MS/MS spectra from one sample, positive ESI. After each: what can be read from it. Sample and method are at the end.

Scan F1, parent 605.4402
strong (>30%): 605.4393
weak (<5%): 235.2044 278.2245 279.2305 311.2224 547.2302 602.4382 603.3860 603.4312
Unassigned. Observed at 8.3 min.

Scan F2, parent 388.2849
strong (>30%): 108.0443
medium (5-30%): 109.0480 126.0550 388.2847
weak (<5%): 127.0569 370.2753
Tentative composition C24H38NO3+. (p = 0.83). Observed at 8.6 min.
Fragment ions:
- 108.0443 C6H6NO+
- 126.0550 C6H8NO2+
- 370.2753 C24H36NO2+ (loss of H2O)
- 388.2847 precursor

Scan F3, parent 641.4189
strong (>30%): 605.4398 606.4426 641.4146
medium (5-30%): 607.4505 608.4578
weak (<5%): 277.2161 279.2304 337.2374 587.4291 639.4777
No annotation. Observed at 7.7 min.

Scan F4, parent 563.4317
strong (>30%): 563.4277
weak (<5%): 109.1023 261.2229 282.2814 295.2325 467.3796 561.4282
No annotation. Observed at 8.6 min.

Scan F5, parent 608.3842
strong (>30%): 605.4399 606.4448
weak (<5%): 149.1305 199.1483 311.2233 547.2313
Not annotated. Observed at 8.3 min.

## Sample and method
Source given for the study: food metagenome
MS platform: maXis
Study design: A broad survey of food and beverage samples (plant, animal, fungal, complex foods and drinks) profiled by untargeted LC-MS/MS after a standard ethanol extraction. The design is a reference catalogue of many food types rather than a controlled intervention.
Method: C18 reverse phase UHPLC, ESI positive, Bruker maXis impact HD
Setting: solid material, frozen
Food category: food_source_plant
Material: paprika_ground
Extract: ethanol-water (19:1)
Title: GFOP - Food - Beverage - Data set 1
